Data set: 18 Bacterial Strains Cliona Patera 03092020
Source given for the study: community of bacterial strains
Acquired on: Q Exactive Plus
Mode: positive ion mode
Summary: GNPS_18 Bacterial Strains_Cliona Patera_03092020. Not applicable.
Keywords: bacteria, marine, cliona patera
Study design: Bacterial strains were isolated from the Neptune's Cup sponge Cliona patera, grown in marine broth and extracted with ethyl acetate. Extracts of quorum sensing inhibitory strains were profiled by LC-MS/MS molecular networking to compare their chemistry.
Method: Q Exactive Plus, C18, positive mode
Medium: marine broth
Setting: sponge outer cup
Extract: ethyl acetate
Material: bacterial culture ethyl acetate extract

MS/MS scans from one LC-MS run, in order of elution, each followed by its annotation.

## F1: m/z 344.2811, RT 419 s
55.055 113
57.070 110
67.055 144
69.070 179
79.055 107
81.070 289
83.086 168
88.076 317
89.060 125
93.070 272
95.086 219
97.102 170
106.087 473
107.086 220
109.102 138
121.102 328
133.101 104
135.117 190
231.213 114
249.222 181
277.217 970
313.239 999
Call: The ion is C19H38NO4+.
Annotated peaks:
- 313.239 = C18H33O4+ (loss of CH5N)
- 277.217 = C18H29O2+ (loss of CH9NO2)
- 249.222 = C17H29O+ (loss of C2H9NO3)
- 135.117 = C10H15+
- 133.101 = C10H13+
- 109.102 = C8H13+
- 107.086 = C8H11+
- 97.102 = C7H13+
- 95.086 = C7H11+
- 93.070 = C7H9+
- 83.086 = C6H11+
- 81.070 = C6H9+
- 79.055 = C6H7+
- 69.070 = C5H9+
- 67.055 = C5H7+
- 57.070 = C4H9+
- 55.055 = C4H7+

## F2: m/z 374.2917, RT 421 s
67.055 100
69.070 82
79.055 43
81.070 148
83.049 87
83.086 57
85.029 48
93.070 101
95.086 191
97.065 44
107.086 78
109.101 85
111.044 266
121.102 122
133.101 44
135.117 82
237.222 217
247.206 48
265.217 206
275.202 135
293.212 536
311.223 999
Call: Likely formula C20H36O5 ([M+NH4]+, ion C20H40NO5+).
Annotated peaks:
- 311.223 = C18H31O4+ (loss of C2H9NO)
- 293.212 = C18H29O3+ (loss of C2H11NO2)
- 275.202 = C18H27O2+ (loss of C2H13NO3)
- 265.217 = C17H29O2+
- 247.206 = C17H27O+
- 237.222 = C16H29O+
- 135.117 = C10H15+
- 133.101 = C10H13+
- 111.044 = C6H7O2+
- 109.101 = C8H13+
- 107.086 = C8H11+
- 97.065 = C6H9O+
- 95.086 = C7H11+
- 93.070 = C7H9+
- 85.029 = C4H5O2+
- 83.086 = C6H11+
- 83.049 = C5H7O+
- 81.070 = C6H9+
- 79.055 = C6H7+
- 69.070 = C5H9+
- 67.055 = C5H7+

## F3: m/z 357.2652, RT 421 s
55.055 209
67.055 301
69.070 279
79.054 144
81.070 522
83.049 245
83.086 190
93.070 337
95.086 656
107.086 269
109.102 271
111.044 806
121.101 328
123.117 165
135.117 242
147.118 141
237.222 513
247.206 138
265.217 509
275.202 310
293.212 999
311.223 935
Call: Likely formula C20H36O5 ([M+H]+, ion C20H37O5+).
Annotated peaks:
- 311.223 = C18H31O4+ (loss of C2H6O)
- 293.212 = C18H29O3+ (loss of C2H8O2)
- 275.202 = C18H27O2+ (loss of C2H10O3)
- 265.217 = C17H29O2+ (loss of C3H8O3)
- 247.206 = C17H27O+
- 237.222 = C16H29O+
- 147.118 = C11H15+
- 135.117 = C10H15+
- 123.117 = C9H15+
- 111.044 = C6H7O2+
- 109.102 = C8H13+
- 107.086 = C8H11+
- 95.086 = C7H11+
- 93.070 = C7H9+
- 83.086 = C6H11+
- 83.049 = C5H7O+
- 81.070 = C6H9+
- 79.054 = C6H7+
- 69.070 = C5H9+
- 67.055 = C5H7+
- 55.055 = C4H7+

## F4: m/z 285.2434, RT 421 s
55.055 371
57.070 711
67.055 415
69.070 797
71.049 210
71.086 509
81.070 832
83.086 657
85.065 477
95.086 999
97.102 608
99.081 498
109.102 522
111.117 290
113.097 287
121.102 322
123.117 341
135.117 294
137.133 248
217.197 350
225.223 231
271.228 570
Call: The ion is C17H33O3+.
Annotated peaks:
- 271.228 = C16H31O3+ (loss of CH2)
- 225.223 = C15H29O+ (loss of C2H4O2)
- 137.133 = C10H17+
- 135.117 = C10H15+
- 123.117 = C9H15+
- 113.097 = C7H13O+
- 111.117 = C8H15+
- 109.102 = C8H13+
- 99.081 = C6H11O+
- 97.102 = C7H13+
- 95.086 = C7H11+
- 85.065 = C5H9O+
- 83.086 = C6H11+
- 81.070 = C6H9+
- 71.086 = C5H11+
- 71.049 = C4H7O+
- 69.070 = C5H9+
- 67.055 = C5H7+
- 57.070 = C4H9+
- 55.055 = C4H7+

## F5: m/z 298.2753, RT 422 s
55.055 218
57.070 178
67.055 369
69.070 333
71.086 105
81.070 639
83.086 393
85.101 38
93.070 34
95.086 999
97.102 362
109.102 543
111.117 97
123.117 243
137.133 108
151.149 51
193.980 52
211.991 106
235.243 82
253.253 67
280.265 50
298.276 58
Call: The ion is C18H36NO2+.
Annotated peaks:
- 298.276 = C18H36NO2+ precursor
- 253.253 = C17H33O+ (loss of CH3NO)
- 235.243 = C17H31+ (loss of CH5NO2)
- 151.149 = C11H19+
- 137.133 = C10H17+
- 123.117 = C9H15+
- 111.117 = C8H15+
- 109.102 = C8H13+
- 97.102 = C7H13+
- 95.086 = C7H11+
- 83.086 = C6H11+
- 81.070 = C6H9+
- 71.086 = C5H11+
- 69.070 = C5H9+
- 67.055 = C5H7+
- 57.070 = C4H9+
- 55.055 = C4H7+

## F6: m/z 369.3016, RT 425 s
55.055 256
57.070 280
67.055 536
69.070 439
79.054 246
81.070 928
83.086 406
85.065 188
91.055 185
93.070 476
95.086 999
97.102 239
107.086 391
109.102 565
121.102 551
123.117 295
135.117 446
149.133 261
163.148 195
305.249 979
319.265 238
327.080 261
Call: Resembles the [M+H]+ spectrum of MG 18:3 (m/z 353.2686); the precursor differs by +CH4. (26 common, 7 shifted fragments) Formula C22H40O4, [M+H]+. The scaffold is a hypothesis.
Annotated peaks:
- 163.148 = C12H19+
- 149.133 = C11H17+
- 135.117 = C10H15+
- 123.117 = C9H15+
- 109.102 = C8H13+
- 107.086 = C8H11+
- 97.102 = C7H13+
- 95.086 = C7H11+
- 93.070 = C7H9+
- 91.055 = C7H7+
- 85.065 = C5H9O+
- 83.086 = C6H11+
- 81.070 = C6H9+
- 79.054 = C6H7+
- 69.070 = C5H9+
- 67.055 = C5H7+
- 57.070 = C4H9+
- 55.055 = C4H7+

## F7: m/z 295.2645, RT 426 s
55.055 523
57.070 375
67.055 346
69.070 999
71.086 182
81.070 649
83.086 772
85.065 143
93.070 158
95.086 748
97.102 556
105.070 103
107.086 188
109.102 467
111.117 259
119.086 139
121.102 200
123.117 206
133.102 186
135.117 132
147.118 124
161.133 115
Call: The ion is C19H35O2+. Class: Fatty Acyls.
Annotated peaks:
- 161.133 = C12H17+
- 147.118 = C11H15+
- 135.117 = C10H15+
- 133.102 = C10H13+
- 123.117 = C9H15+
- 119.086 = C9H11+
- 111.117 = C8H15+
- 109.102 = C8H13+
- 107.086 = C8H11+
- 105.070 = C8H9+
- 97.102 = C7H13+
- 95.086 = C7H11+
- 93.070 = C7H9+
- 85.065 = C5H9O+
- 83.086 = C6H11+
- 81.070 = C6H9+
- 71.086 = C5H11+
- 69.070 = C5H9+
- 67.055 = C5H7+
- 57.070 = C4H9+
- 55.055 = C4H7+

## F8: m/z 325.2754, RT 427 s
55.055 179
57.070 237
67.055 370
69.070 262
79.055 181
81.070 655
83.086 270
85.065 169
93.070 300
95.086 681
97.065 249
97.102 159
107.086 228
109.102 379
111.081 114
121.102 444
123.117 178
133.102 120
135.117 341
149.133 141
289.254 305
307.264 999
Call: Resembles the [M+H-H2O]+ spectrum of FA 16:1 (m/z 237.2213); the precursor differs by +C4H8O2. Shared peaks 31, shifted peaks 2. Ion formula C20H37O3+. Treat the relationship as a lead only.
Annotated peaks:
- 307.264 = C20H35O2+ (loss of H2O)
- 149.133 = C11H17+
- 135.117 = C10H15+
- 133.102 = C10H13+
- 123.117 = C9H15+
- 111.081 = C7H11O+
- 109.102 = C8H13+
- 107.086 = C8H11+
- 97.102 = C7H13+
- 97.065 = C6H9O+
- 95.086 = C7H11+
- 93.070 = C7H9+
- 85.065 = C5H9O+
- 83.086 = C6H11+
- 81.070 = C6H9+
- 79.055 = C6H7+
- 69.070 = C5H9+
- 67.055 = C5H7+
- 57.070 = C4H9+
- 55.055 = C4H7+

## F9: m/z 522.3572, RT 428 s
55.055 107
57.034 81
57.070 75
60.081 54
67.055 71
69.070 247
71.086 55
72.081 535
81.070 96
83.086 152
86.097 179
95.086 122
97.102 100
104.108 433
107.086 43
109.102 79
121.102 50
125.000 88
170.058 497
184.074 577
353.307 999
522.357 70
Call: [M+H]+ of LPC 18:1, C26H52NO7P (rule-based lipid annotation).
Annotated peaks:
- 522.357 = C26H53NO7P+ precursor
- 353.307 = C22H41O3+
- 184.074 = C5H15NO4P+
- 170.058 = C4H13NO4P+
- 125.000 = C2H6O4P+
- 109.102 = C8H13+
- 107.086 = C8H11+
- 104.108 = C5H14NO+
- 97.102 = C7H13+
- 95.086 = C7H11+
- 86.097 = C5H12N+
- 83.086 = C6H11+
- 81.070 = C6H9+
- 72.081 = C4H10N+
- 71.086 = C5H11+
- 69.070 = C5H9+
- 67.055 = C5H7+
- 60.081 = C3H10N+
- 57.070 = C4H9+
- 57.034 = C3H5O+
- 55.055 = C4H7+

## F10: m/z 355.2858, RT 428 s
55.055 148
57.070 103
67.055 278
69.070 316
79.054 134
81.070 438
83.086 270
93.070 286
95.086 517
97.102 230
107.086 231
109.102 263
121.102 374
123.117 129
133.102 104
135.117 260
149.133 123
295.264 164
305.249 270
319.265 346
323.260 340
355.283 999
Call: The ion is C21H39O4+.
Structure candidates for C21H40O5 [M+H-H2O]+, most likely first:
- 0.11 11-hydroxyhenicosanedioic acid, O=C(O)CCCCCCCCCC(O)CCCCCCCCCC(=O)O
- 0.89 not listed
Annotated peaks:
- 355.283 = C21H39O4+ precursor
- 323.260 = C20H35O3+ (loss of CH4O)
- 319.265 = C21H35O2+ (loss of 2 H2O)
- 305.249 = C20H33O2+ (loss of CH6O2)
- 295.264 = C19H35O2+ (loss of C2H4O2)
- 149.133 = C11H17+
- 135.117 = C10H15+
- 133.102 = C10H13+
- 123.117 = C9H15+
- 109.102 = C8H13+
- 107.086 = C8H11+
- 97.102 = C7H13+
- 95.086 = C7H11+
- 93.070 = C7H9+
- 83.086 = C6H11+
- 81.070 = C6H9+
- 79.054 = C6H7+
- 69.070 = C5H9+
- 67.055 = C5H7+
- 57.070 = C4H9+
- 55.055 = C4H7+

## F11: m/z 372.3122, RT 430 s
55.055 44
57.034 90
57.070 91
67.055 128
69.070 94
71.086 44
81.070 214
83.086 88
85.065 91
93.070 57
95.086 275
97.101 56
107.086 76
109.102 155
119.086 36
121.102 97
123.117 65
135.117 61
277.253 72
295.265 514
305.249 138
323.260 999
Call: Likely formula C21H38O4 ([M+NH4]+, ion C21H42NO4+).
Annotated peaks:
- 323.260 = C20H35O3+ (loss of CH7NO)
- 305.249 = C20H33O2+ (loss of CH9NO2)
- 295.265 = C19H35O2+ (loss of C2H7NO2)
- 277.253 = C19H33O+ (loss of C2H9NO3)
- 135.117 = C10H15+
- 123.117 = C9H15+
- 109.102 = C8H13+
- 107.086 = C8H11+
- 97.101 = C7H13+
- 95.086 = C7H11+
- 93.070 = C7H9+
- 85.065 = C5H9O+
- 83.086 = C6H11+
- 81.070 = C6H9+
- 71.086 = C5H11+
- 69.070 = C5H9+
- 67.055 = C5H7+
- 57.070 = C4H9+
- 57.034 = C3H5O+
- 55.055 = C4H7+

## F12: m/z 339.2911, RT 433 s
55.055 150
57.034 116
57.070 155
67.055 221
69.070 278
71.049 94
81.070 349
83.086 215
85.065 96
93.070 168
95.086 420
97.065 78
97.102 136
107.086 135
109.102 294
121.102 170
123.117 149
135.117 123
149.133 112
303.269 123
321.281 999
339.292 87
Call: The ion is C21H39O3+. Class: Fatty Acyls.
Annotated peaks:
- 339.292 = C21H39O3+ precursor
- 321.281 = C21H37O2+ (loss of H2O)
- 303.269 = C21H35O+ (loss of 2 H2O)
- 149.133 = C11H17+
- 135.117 = C10H15+
- 123.117 = C9H15+
- 109.102 = C8H13+
- 107.086 = C8H11+
- 97.102 = C7H13+
- 97.065 = C6H9O+
- 95.086 = C7H11+
- 93.070 = C7H9+
- 85.065 = C5H9O+
- 83.086 = C6H11+
- 81.070 = C6H9+
- 71.049 = C4H7O+
- 69.070 = C5H9+
- 67.055 = C5H7+
- 57.070 = C4H9+
- 57.034 = C3H5O+
- 55.055 = C4H7+

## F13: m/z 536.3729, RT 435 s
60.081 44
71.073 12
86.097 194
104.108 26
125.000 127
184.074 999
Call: LPC 19:1, C27H54NO7P, [M+H]+; lysophosphatidylcholine by its class-specific fragments.
Annotated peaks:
- 184.074 = C5H15NO4P+
- 125.000 = C2H6O4P+
- 86.097 = C5H12N+
- 60.081 = C3H10N+

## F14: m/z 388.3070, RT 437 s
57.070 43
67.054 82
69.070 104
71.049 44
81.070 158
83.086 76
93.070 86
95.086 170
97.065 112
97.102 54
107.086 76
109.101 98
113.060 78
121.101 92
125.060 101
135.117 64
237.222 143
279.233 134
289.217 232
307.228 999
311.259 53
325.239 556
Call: Likely formula C21H38O5 ([M+NH4]+, ion C21H42NO5+).
Annotated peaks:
- 325.239 = C19H33O4+ (loss of C2H9NO)
- 311.259 = C19H35O3+ (loss of C2H7NO2)
- 307.228 = C19H31O3+ (loss of C2H11NO2)
- 289.217 = C19H29O2+ (loss of C2H13NO3)
- 279.233 = C18H31O2+
- 237.222 = C16H29O+
- 135.117 = C10H15+
- 125.060 = C7H9O2+
- 113.060 = C6H9O2+
- 109.101 = C8H13+
- 107.086 = C8H11+
- 97.102 = C7H13+
- 97.065 = C6H9O+
- 95.086 = C7H11+
- 93.070 = C7H9+
- 83.086 = C6H11+
- 81.070 = C6H9+
- 71.049 = C4H7O+
- 69.070 = C5H9+
- 67.054 = C5H7+
- 57.070 = C4H9+

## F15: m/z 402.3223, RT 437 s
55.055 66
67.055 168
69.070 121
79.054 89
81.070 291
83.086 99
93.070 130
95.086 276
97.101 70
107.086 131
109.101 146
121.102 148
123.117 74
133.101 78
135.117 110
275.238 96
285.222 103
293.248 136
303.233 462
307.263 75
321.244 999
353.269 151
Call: Likely formula C22H40O5 ([M+NH4]+, ion C22H44NO5+).
Annotated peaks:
- 353.269 = C21H37O4+ (loss of CH7NO)
- 321.244 = C20H33O3+ (loss of C2H11NO2)
- 307.263 = C20H35O2+ (loss of C2H9NO3)
- 303.233 = C20H31O2+ (loss of C2H13NO3)
- 293.248 = C19H33O2+
- 285.222 = C20H29O+
- 275.238 = C19H31O+
- 135.117 = C10H15+
- 133.101 = C10H13+
- 123.117 = C9H15+
- 109.101 = C8H13+
- 107.086 = C8H11+
- 97.101 = C7H13+
- 95.086 = C7H11+
- 93.070 = C7H9+
- 83.086 = C6H11+
- 81.070 = C6H9+
- 79.054 = C6H7+
- 69.070 = C5H9+
- 67.055 = C5H7+
- 55.055 = C4H7+

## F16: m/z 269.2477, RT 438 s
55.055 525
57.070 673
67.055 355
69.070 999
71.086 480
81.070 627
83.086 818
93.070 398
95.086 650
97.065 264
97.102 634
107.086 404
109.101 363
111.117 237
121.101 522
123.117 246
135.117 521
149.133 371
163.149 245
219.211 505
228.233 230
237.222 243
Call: The ion is C17H33O2+. Class: Fatty Acyls.
Structure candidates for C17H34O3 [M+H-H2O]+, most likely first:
- 0.07 methyl 7-hydroxyhexadecanoate, CCCCCCCCCC(O)CCCCCC(=O)OC
- 0.07 methyl 10-hydroxyhexadecanoate, CCCCCCC(O)CCCCCCCCC(=O)OC
- 0.06 methyl 8-hydroxyhexadecanoate, CCCCCCCCC(O)CCCCCCC(=O)OC
- 0.05 methyl 6-hydroxyhexadecanoate, CCCCCCCCCCC(O)CCCCC(=O)OC
- 0.03 methyl 9-hydroxyhexadecanoate, CCCCCCCC(O)CCCCCCCC(=O)OC
- 0.72 not listed
Annotated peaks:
- 237.222 = C16H29O+ (loss of CH4O)
- 219.211 = C16H27+ (loss of CH6O2)
- 135.117 = C10H15+
- 123.117 = C9H15+
- 111.117 = C8H15+
- 109.101 = C8H13+
- 107.086 = C8H11+
- 97.102 = C7H13+
- 97.065 = C6H9O+
- 95.086 = C7H11+
- 93.070 = C7H9+
- 83.086 = C6H11+
- 81.070 = C6H9+
- 71.086 = C5H11+
- 69.070 = C5H9+
- 67.055 = C5H7+
- 57.070 = C4H9+
- 55.055 = C4H7+

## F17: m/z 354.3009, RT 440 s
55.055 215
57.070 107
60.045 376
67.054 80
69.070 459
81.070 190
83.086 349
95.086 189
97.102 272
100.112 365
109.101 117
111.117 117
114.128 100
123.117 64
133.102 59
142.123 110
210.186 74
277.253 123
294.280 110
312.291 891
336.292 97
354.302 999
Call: Likely formula C21H39NO3 ([M+H]+, ion C21H40NO3+).
Annotated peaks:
- 354.302 = C21H40NO3+ precursor
- 312.291 = C19H38NO2+ (loss of C2H2O)
- 294.280 = C19H36NO+ (loss of C2H4O2)
- 277.253 = C19H33O+ (loss of C2H7NO2)
- 210.186 = C13H24NO+
- 142.123 = C8H16NO+
- 133.102 = C10H13+
- 123.117 = C9H15+
- 114.128 = C7H16N+
- 111.117 = C8H15+
- 109.101 = C8H13+
- 100.112 = C6H14N+
- 97.102 = C7H13+
- 95.086 = C7H11+
- 83.086 = C6H11+
- 81.070 = C6H9+
- 69.070 = C5H9+
- 67.054 = C5H7+
- 60.045 = C2H6NO+
- 57.070 = C4H9+
- 55.055 = C4H7+

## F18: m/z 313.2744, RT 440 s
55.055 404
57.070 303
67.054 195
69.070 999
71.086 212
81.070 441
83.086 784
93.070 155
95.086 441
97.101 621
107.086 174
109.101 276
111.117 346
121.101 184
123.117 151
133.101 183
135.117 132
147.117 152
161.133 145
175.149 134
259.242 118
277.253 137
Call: The ion is C19H37O3+. Class: Fatty Acyls.
Annotated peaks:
- 277.253 = C19H33O+ (loss of 2 H2O)
- 259.242 = C19H31+ (loss of 3 H2O)
- 161.133 = C12H17+
- 147.117 = C11H15+
- 135.117 = C10H15+
- 133.101 = C10H13+
- 123.117 = C9H15+
- 111.117 = C8H15+
- 109.101 = C8H13+
- 107.086 = C8H11+
- 97.101 = C7H13+
- 95.086 = C7H11+
- 93.070 = C7H9+
- 83.086 = C6H11+
- 81.070 = C6H9+
- 71.086 = C5H11+
- 69.070 = C5H9+
- 67.054 = C5H7+
- 57.070 = C4H9+
- 55.055 = C4H7+

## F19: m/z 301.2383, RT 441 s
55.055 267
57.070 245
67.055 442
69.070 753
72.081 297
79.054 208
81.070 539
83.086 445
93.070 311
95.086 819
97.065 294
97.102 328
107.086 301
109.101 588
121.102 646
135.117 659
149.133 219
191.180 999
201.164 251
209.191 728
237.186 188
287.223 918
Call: Likely formula C17H32O4 ([M+H]+, ion C17H33O4+). Class: Fatty Acyls.
Structure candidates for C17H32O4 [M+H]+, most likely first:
- 0.15 Dimethyl Pentadecanedioate, COC(=O)CCCCCCCCCCCCCC(=O)OC
- 0.85 not listed
Annotated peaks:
- 287.223 = C16H31O4+ (loss of CH2)
- 237.186 = C15H25O2+ (loss of C2H8O2)
- 209.191 = C14H25O+ (loss of C3H8O3)
- 201.164 = C15H21+
- 191.180 = C14H23+
- 149.133 = C11H17+
- 135.117 = C10H15+
- 109.101 = C8H13+
- 107.086 = C8H11+
- 97.102 = C7H13+
- 97.065 = C6H9O+
- 95.086 = C7H11+
- 93.070 = C7H9+
- 83.086 = C6H11+
- 81.070 = C6H9+
- 79.054 = C6H7+
- 69.070 = C5H9+
- 67.055 = C5H7+
- 57.070 = C4H9+
- 55.055 = C4H7+

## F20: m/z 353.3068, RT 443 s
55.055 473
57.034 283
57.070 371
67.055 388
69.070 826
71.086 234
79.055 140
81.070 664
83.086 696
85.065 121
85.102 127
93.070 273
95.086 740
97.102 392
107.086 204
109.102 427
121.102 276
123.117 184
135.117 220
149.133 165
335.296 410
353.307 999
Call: The ion is C22H41O3+. Class: Glycerolipids.
Annotated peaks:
- 353.307 = C22H41O3+ precursor
- 335.296 = C22H39O2+ (loss of H2O)
- 149.133 = C11H17+
- 135.117 = C10H15+
- 123.117 = C9H15+
- 109.102 = C8H13+
- 107.086 = C8H11+
- 97.102 = C7H13+
- 95.086 = C7H11+
- 93.070 = C7H9+
- 85.102 = C6H13+
- 85.065 = C5H9O+
- 83.086 = C6H11+
- 81.070 = C6H9+
- 79.055 = C6H7+
- 71.086 = C5H11+
- 69.070 = C5H9+
- 67.055 = C5H7+
- 57.070 = C4H9+
- 57.034 = C3H5O+
- 55.055 = C4H7+

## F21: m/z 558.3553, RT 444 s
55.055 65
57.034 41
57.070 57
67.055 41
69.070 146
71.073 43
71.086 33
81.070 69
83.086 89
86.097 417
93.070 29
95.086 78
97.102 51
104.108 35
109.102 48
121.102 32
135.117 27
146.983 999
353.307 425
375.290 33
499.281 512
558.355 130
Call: Likely formula C27H54NO7P ([M+Na]+, ion C27H54NNaO7P+). Class: Glycerophospholipids.
Annotated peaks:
- 558.355 = C27H54NNaO7P+ precursor
- 499.281 = C24H45NaO7P+ (loss of C3H9N)
- 353.307 = C22H41O3+
- 146.983 = C2H5NaO4P+
- 109.102 = C8H13+
- 97.102 = C7H13+
- 95.086 = C7H11+
- 86.097 = C5H12N+
- 83.086 = C6H11+
- 81.070 = C6H9+
- 69.070 = C5H9+
- 67.055 = C5H7+
- 57.070 = C4H9+
- 57.034 = C3H5O+
- 55.055 = C4H7+

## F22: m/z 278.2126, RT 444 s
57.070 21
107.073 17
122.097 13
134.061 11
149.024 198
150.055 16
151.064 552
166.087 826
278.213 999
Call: C17H27NO2, seen as [M+H]+. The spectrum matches 2-Ethylhexyl 4-(dimethylamino)benzoate, CCCCC(CC)COC(=O)c1ccc(N(C)C)cc1 (MSI level 2). The spectrum does not separate it from Terbucarb (CNC(=O)Oc1c(C(C)(C)C)cc(C)cc1C(C)(C)C). Compound class: Benzenoids > Benzene and substituted derivatives.
Annotated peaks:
- 278.213 = C17H28NO2+ precursor
- 166.087 = C9H12NO2+
- 151.064 = C8H9NO2+•
- 150.055 = C8H8NO2+
- 122.097 = C8H12N+

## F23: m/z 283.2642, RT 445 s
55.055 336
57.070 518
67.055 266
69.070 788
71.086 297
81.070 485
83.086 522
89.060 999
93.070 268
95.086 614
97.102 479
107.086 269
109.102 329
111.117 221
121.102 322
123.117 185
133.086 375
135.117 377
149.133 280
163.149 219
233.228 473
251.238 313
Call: Likely formula C18H34O2 ([M+H]+, ion C18H35O2+).
Annotated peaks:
- 251.238 = C17H31O+ (loss of CH4O)
- 233.228 = C17H29+ (loss of CH6O2)
- 149.133 = C11H17+
- 135.117 = C10H15+
- 123.117 = C9H15+
- 111.117 = C8H15+
- 109.102 = C8H13+
- 107.086 = C8H11+
- 97.102 = C7H13+
- 95.086 = C7H11+
- 93.070 = C7H9+
- 83.086 = C6H11+
- 81.070 = C6H9+
- 71.086 = C5H11+
- 69.070 = C5H9+
- 67.055 = C5H7+
- 57.070 = C4H9+
- 55.055 = C4H7+

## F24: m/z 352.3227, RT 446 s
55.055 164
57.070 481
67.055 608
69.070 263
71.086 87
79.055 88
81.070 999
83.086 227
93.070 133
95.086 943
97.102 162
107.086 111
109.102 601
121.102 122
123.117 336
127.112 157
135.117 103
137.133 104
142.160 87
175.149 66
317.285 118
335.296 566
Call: The ion is C22H42NO2+. Class: Fatty Acyls. Possibly formed in the source.
Annotated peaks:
- 335.296 = C22H39O2+ (loss of NH3)
- 317.285 = C22H37O+ (loss of H2O + NH3)
- 175.149 = C13H19+
- 137.133 = C10H17+
- 135.117 = C10H15+
- 127.112 = C8H15O+
- 123.117 = C9H15+
- 109.102 = C8H13+
- 107.086 = C8H11+
- 97.102 = C7H13+
- 95.086 = C7H11+
- 93.070 = C7H9+
- 83.086 = C6H11+
- 81.070 = C6H9+
- 79.055 = C6H7+
- 71.086 = C5H11+
- 69.070 = C5H9+
- 67.055 = C5H7+
- 57.070 = C4H9+
- 55.055 = C4H7+

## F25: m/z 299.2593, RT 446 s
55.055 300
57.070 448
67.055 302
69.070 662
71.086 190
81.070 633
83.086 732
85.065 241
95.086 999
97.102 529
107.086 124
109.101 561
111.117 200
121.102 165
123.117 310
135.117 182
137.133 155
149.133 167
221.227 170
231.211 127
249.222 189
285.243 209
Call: The ion is C18H35O3+.
Annotated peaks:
- 285.243 = C17H33O3+ (loss of CH2)
- 249.222 = C17H29O+ (loss of CH6O2)
- 231.211 = C17H27+ (loss of CH8O3)
- 221.227 = C16H29+ (loss of C2H6O3)
- 149.133 = C11H17+
- 137.133 = C10H17+
- 135.117 = C10H15+
- 123.117 = C9H15+
- 111.117 = C8H15+
- 109.101 = C8H13+
- 107.086 = C8H11+
- 97.102 = C7H13+
- 95.086 = C7H11+
- 85.065 = C5H9O+
- 83.086 = C6H11+
- 81.070 = C6H9+
- 71.086 = C5H11+
- 69.070 = C5H9+
- 67.055 = C5H7+
- 57.070 = C4H9+
- 55.055 = C4H7+
